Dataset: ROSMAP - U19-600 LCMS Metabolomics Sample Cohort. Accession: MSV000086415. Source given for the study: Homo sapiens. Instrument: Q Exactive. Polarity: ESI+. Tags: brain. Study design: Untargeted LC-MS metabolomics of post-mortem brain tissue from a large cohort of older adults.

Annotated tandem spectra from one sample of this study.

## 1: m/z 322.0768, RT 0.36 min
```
56.0503[9] = C3H6N+
84.0450[100] = C4H6NO+
85.0290[13] = C4H5O2+
86.0970[58] = C5H12N+
87.1003[8]
102.0554[22] = C4H8NO2+
112.0509[24]
130.0500[48] = C5H8NO3+
132.1021[72]
156.0291[12] = C6H6NO4+
166.0500[10] = C8H8NO3+
174.0397[23] = C6H8NO5+
176.0372[8]
194.0449[63] = C9H8NO4+
195.0484[7]
212.0554[78] = C9H10NO5+
213.0590[9]
222.0399[20] = C10H8NO5+
240.0502[42] = C10H10NO6+
258.0608[42] = C10H12NO7+
276.0714[19] = C10H14NO8+
286.0559[9] = C11H12NO8+
```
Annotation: Likely formula C11H15NO10 ([M+H]+, ion C11H16NO10+). Class: Carboxylic acids and derivatives. (p = 1.00).
Chance of each structure for C11H15NO10 [M+H]+: 0.41 O=C(O)CCC(NC(=O)CC(O)(CC(=O)O)C(=O)O)C(=O)O | 0.08 O=C(O)CCC(NC(=O)C(O)(CC(=O)O)CC(=O)O)C(=O)O | 0.51 other

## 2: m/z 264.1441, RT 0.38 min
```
86.0970[19] = C5H12N+
87.0320[4]
88.0398[7] = C3H6NO2+
131.0578[17]
132.1020[6] = C6H14NO2+
182.1176[12] = C10H16NO2+
190.0710[5] = C7H12NO5+
200.1281[85] = C10H18NO3+
201.1315[12]
218.1387[22] = C10H20NO4+
228.1230[44] = C11H18NO4+
229.1265[6]
246.1336[100] = C11H20NO5+
247.1371[14]
```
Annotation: Likely formula C11H21NO6 ([M+H]+, ion C11H22NO6+). Class: Carboxylic acids and derivatives. (p = 0.98).
Chance of each structure for C11H21NO6 [M+H]+: 0.19 CC(C)CC(NCC(=O)C(O)C(O)CO)C(=O)O | 0.11 CC(C)CC(NCC1(O)OCC(O)C1O)C(=O)O (in silico) | 0.04 CCC(C)C(NCC(=O)C(O)C(O)CO)C(=O)O | 0.66 other

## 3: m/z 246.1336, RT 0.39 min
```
70.0658[4] = C4H8N+
85.0290[4] = C4H5O2+
86.0970[39] = C5H12N+
87.0320[14]
88.0398[9] = C3H6NO2+
98.0969[5] = C6H12N+
99.0445[6] = C5H7O2+
114.0553[5] = C5H8NO2+
126.0551[4] = C6H8NO2+
131.0578[28]
132.1021[5] = C6H14NO2+
142.0864[16] = C7H12NO2+
146.1175[5] = C7H16NO2+
164.1072[7] = C10H14NO+
182.1176[16] = C10H16NO2+
190.0713[6] = C7H12NO5+
200.1282[100] = C10H18NO3+
201.1316[12]
218.1386[15] = C10H20NO4+
228.1231[36] = C11H18NO4+
229.1267[5]
246.1335[45] = C11H20NO5+ (precursor)
```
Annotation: The ion is C11H20NO5+. Class: Carboxylic acids and derivatives. (p = 1.00)

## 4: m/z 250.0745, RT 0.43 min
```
57.0343[22] = C3H5O+
61.0404[8]
70.0658[22] = C4H8N+
76.0222[12] = C2H6NS+
83.0498[20] = C5H7O+
86.0970[6] = C5H12N+
91.8880[7]
111.0444[87] = C6H7O2+
112.0478[10]
118.0865[6] = C5H12NO2+
122.0272[100] = C3H8NO2S+
129.0547[57] = C6H9O3+
132.0116[14] = C4H6NO2S+
133.0318[16] = C5H9O2S+
137.0459[24]
144.0657[11] = C6H10NO3+
148.0757[8] = C9H10NO+
161.0267[70] = C6H9O3S+
186.0585[15] = C8H12NO2S+
232.0640[28] = C9H14NO4S+
232.1546[15]
250.0744[24] = C9H16NO5S+ (precursor)
```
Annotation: Likely formula C9H15NO5S ([M+H]+, ion C9H16NO5S+). Class: Carboxylic acids and derivatives. (p = 0.95).
Chance of each structure for C9H15NO5S [M+H]+: 0.12 CCC(=O)CC(SCC(N)C(=O)O)C(=O)O (in silico) | 0.88 other

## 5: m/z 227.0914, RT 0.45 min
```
85.0654[29] = C5H9O+
114.0665[5]
121.0650[9] = C8H9O+
131.0491[6] = C9H7O+
137.0597[8] = C8H9O2+
149.0598[16] = C9H9O2+
149.0961[4] = C10H13O+
159.0439[7] = C10H7O2+
166.1227[7]
167.0703[100] = C9H11O3+
168.0736[11]
177.0547[37] = C10H9O3+
209.0813[10] = C11H13O4+
```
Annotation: Likely formula C11H14O5 ([M+H]+, ion C11H15O5+). (p = 0.94)

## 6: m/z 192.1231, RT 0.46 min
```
69.0706[9] = C5H9+
86.0606[47]
86.0969[22]
87.0446[24] = C4H7O2+
89.0602[8] = C4H9O2+
97.0653[37] = C6H9O+
101.0601[13] = C5H9O2+
111.0808[21] = C7H11O+
115.0756[27] = C6H11O2+
127.0756[8] = C7H11O2+
128.0195[10]
129.0547[32] = C6H9O3+
129.0912[10] = C7H13O2+
135.0441[15]
139.0754[100] = C8H11O2+
140.0788[14]
157.0860[60] = C8H13O3+
158.0895[8]
170.9139[28]
175.0968[18] = C8H15O4+
175.1189[11]
188.9247[38]
```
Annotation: The ion is C8H18NO4+. (p = 1.00)

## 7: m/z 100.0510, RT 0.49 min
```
56.0139[5] = C2H2NO+
57.0455[21] = C2H5N2+
72.0563[4]
73.0403[100] = C2H5N2O+
83.0246[9] = C3H3N2O+
100.0510[71] = C3H6N3O+ (precursor)
```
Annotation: Likely formula C3H5N3O ([M+H]+, ion C3H6N3O+). (p = 0.97).
Chance of each structure for C3H5N3O [M+H]+: 0.16 cyanomethylurea, N#CCNC(N)=O | 0.07 5-amino-1H-imidazol-4-ol, Nc1[nH]cnc1O | 0.06 N=C1OC(=N)C1N (in silico) | 0.05 4-amino-1,3-dihydroimidazol-2-one, Nc1c[nH]c(=O)[nH]1 | 0.05 2,5-dihydro-1H-1,3,5-triazin-6-one, O=C1NC=NCN1 | 0.61 other

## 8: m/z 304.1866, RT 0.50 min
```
84.0450[15] = C4H6NO+
86.0970[100] = C5H12N+
87.1004[5]
88.0399[24] = C3H6NO2+
102.0554[18] = C4H8NO2+
120.0658[15] = C4H10NO3+
120.0810[15] = C8H10N+
130.0500[42] = C5H8NO3+
148.0605[57] = C5H10NO4+
157.1336[47] = C8H17N2O+
158.0448[7] = C6H8NO4+
158.1370[4]
166.0864[11] = C9H12NO2+
173.0921[21] = C7H13N2O3+
185.1285[28] = C9H17N2O2+
186.1321[5]
187.1442[14] = C9H19N2O2+
191.1027[10] = C7H15N2O4+
203.1214[6]
286.1759[6]
```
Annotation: Likely formula C13H25N3O5 ([M+H]+, ion C13H26N3O5+). (p = 1.00)

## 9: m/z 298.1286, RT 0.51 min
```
87.0320[9]
91.0548[9] = C7H7+
120.0810[45] = C8H10N+
121.0843[4]
130.0653[11] = C9H8N+
131.0500[5] = C9H7O+
131.0578[24]
132.0809[27] = C9H10N+
144.0808[14] = C10H10N+
156.0810[9] = C11H10N+
162.0914[5] = C10H12NO+
166.0863[12] = C9H12NO2+
178.0864[8] = C10H12NO2+
198.0914[11] = C13H12NO+
216.1019[14] = C13H14NO2+
234.1125[94] = C13H16NO3+
235.1160[15]
252.1231[12] = C13H18NO4+
262.1075[48] = C14H16NO4+
263.1107[10]
280.1180[100] = C14H18NO5+
281.1213[18]
```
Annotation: Likely formula C14H19NO6 ([M+H]+, ion C14H20NO6+). Class: Carboxylic acids and derivatives. (p = 0.98).
Chance of each structure for C14H19NO6 [M+H]+: 0.24 O=C(O)C(Cc1ccccc1)NCC1(O)OCC(O)C1O | 0.19 O=C(O)C(Cc1ccccc1)NCC(=O)C(O)C(O)CO | 0.57 other

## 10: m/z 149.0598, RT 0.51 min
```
79.0549[40] = C6H7+
84.0450[38]
93.0704[10] = C7H9+
100.0248[5]
102.0554[12]
103.0547[100] = C8H7+
104.0580[9]
107.0495[55] = C7H7O+
108.0529[5]
121.0650[7] = C8H9O+
128.0195[14]
130.0500[10]
130.9666[4]
131.0493[13] = C9H7O+
149.0596[6] = C9H9O2+ (precursor)
```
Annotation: Likely formula C9H8O2 ([M+H]+, ion C9H9O2+). (p = 0.99)

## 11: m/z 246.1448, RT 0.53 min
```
61.0404[11]
69.0706[24] = C5H9+
86.0970[46] = C5H12N+
87.0559[46] = C3H7N2O+
98.0243[13] = C4H4NO2+
110.0240[14] = C5H4NO2+
121.0650[11] = C8H9O+
124.0872[79] = C6H10N3+
132.1020[19] = C6H14NO2+
141.1023[65] = C7H13N2O+
142.1055[9]
143.1181[21] = C7H15N2O+
155.1176[10] = C8H15N2O+
166.0862[100] = C9H12NO2+
167.0898[8]
187.1077[42] = C8H15N2O3+
200.1394[24] = C9H18N3O2+
212.0917[89]
213.0953[15]
224.9277[15]
229.1182[41] = C10H17N2O4+
246.1453[20] = C10H20N3O4+ (precursor)
```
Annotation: Likely formula C10H19N3O4 ([M+H]+, ion C10H20N3O4+). Class: Carboxylic acids and derivatives. (p = 0.99)

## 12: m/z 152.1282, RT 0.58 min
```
59.0500[100] = C3H7O+
95.0497[9]
100.0248[4]
102.0224[6]
108.0812[12]
111.0807[12]
117.0913[6] = C6H13O2+
128.0196[9]
129.0200[6]
130.0169[9]
134.0966[4]
```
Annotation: Likely formula C6H14O3 ([M+NH4]+, ion C6H18NO3+). Class: Organooxygen compounds. (p = 0.95).
Chance of each structure for C6H14O3 [M+NH4]+: 0.11 poly(propylene glycol) macromolecule, CC(O)COC(C)CO | 0.07 1,1'-oxydi-2-propanol, CC(O)COCC(C)O | 0.82 other

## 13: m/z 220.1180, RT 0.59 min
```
72.0451[9] = C3H6NO+
85.0654[7] = C5H9O+
90.0555[100] = C3H8NO2+
98.0241[7] = C4H4NO2+
103.0758[8] = C5H11O2+ from *C(O)C(C)(C)CO
116.0345[15] = C4H6NO3+ from *C(=O)NCCC(=O)O
124.0759[11] = C7H10NO+
142.0863[6] = C7H12NO2+
184.0968[23] = C9H14NO3+
202.1074[33] = C9H16NO4+
220.1179[35] = C9H18NO5+ (precursor)
```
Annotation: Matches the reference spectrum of pantothenic acid. Formula C9H17NO5, ion [M+H]+, structure O=C(O)CCNC(=O)C(O)C(C)(C)CO.

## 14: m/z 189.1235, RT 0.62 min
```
86.0970[100] = C5H12N+
87.1003[5]
132.1020[73] = C6H14NO2+
133.1053[6]
143.1180[44] = C7H15N2O+
144.1212[4]
```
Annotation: Likely formula C8H16N2O3 ([M+H]+, ion C8H17N2O3+). Class: Carboxylic acids and derivatives. (p = 0.97).
Chance of each structure for C8H16N2O3 [M+H]+: 0.15 Gly-Ile, CCC(C)C(NC(=O)CN)C(=O)O | 0.12 Gly-Leu, CC(C)CC(NC(=O)CN)C(=O)O | 0.73 other

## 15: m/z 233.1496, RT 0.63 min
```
56.0503[6] = C3H6N+
74.0607[100] = C3H8NO+
85.0289[11] = C4H5O2+
86.0970[16] = C5H12N+
95.0496[5] = C6H7O+
99.0445[29] = C5H7O2+
113.0600[8] = C6H9O2+
113.9640[7]
129.0911[5] = C7H13O2+
132.1021[24] = C6H14NO2+
139.0754[6] = C8H11O2+
163.0754[5]
170.9141[6]
181.0859[14]
187.1442[14] = C9H19N2O2+
188.9246[5]
193.9301[52]
198.0763[4]
199.0965[13]
211.9406[28]
215.1393[5] = C10H19N2O3+
233.1492[17] = C10H21N2O4+ (precursor)
```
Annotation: Likely formula C10H20N2O4 ([M+H]+, ion C10H21N2O4+). (p = 0.98).
Chance of each structure for C10H20N2O4 [M+H]+: 0.18 Threonylleucine, CC(C)CC(NC(=O)C(N)C(C)O)C(=O)O | 0.05 Thr-Ile, CCC(C)C(NC(=O)C(N)C(C)O)C(=O)O | 0.77 other

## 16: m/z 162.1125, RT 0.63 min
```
81.0705[14] = C6H9+
84.9603[18]
85.0290[13] = C4H5O2+
99.0808[5] = C6H11O+
116.9664[4]
127.0755[100] = C7H11O2+
128.0789[10]
139.0295[9]
139.9822[17]
```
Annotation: Likely formula C7H12O3 ([M+NH4]+, ion C7H16NO3+). (p = 0.99)

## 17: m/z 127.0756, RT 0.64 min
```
57.0343[10] = C3H5O+
58.0659[18]
67.0549[6] = C5H7+
69.0341[6] = C4H5O+
71.0499[11] = C4H7O+
79.0549[20] = C6H7+
81.0340[18] = C5H5O+
81.0705[76] = C6H9+
82.0143[6]
82.0657[6]
83.0498[9] = C5H7O+
84.9603[25]
85.0290[100] = C4H5O2+
85.0654[8] = C5H9O+
86.0324[7]
86.9932[12]
100.0248[31]
101.0713[7]
105.0037[24]
109.0287[7]
109.0651[17] = C7H9O+
127.0757[46] = C7H11O2+ (precursor)
```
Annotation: The ion is C7H11O2+. (p = 1.00)

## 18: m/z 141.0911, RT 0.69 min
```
55.0187[7] = C3H3O+
56.9430[4]
72.9378[11]
90.9482[6]
97.0653[100] = C6H9O+
98.0686[7]
98.0717[5]
113.9640[34]
131.9744[6]
141.0910[4] = C8H13O2+ (precursor)
```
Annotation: The ion is C8H13O2+. Possibly formed in the source. (p = 1.00)

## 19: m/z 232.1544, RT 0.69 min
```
60.0816[10] = C3H10N+
85.0290[100] = C4H5O2+
86.0324[5]
86.0970[7]
173.0809[13] = C8H13O4+
232.1543[37] = C11H22NO4+ (precursor)
```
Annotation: CAR 4:0, C11H21NO4, [M+H]+ (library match).

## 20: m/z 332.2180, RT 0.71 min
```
72.0815[32] = C4H10N+
86.0970[100] = C5H12N+
87.1004[6]
120.0658[4] = C4H10NO3+
185.1649[73] = C10H21N2O+
186.1684[8]
201.1234[6] = C9H17N2O3+
213.1598[29] = C11H21N2O2+
214.1633[4]
219.1339[6] = C9H19N2O4+
```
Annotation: Likely formula C15H29N3O5 ([M+H]+, ion C15H30N3O5+). (p = 0.98).
Chance of each structure for C15H29N3O5 [M+H]+: 0.09 Leu-Val-Thr, CC(C)CC(N)C(=O)NC(C(=O)NC(C(=O)O)C(C)O)C(C)C | 0.03 Ile-Val-Thr, CCC(C)C(N)C(=O)NC(C(=O)NC(C(=O)O)C(C)O)C(C)C | 0.88 other
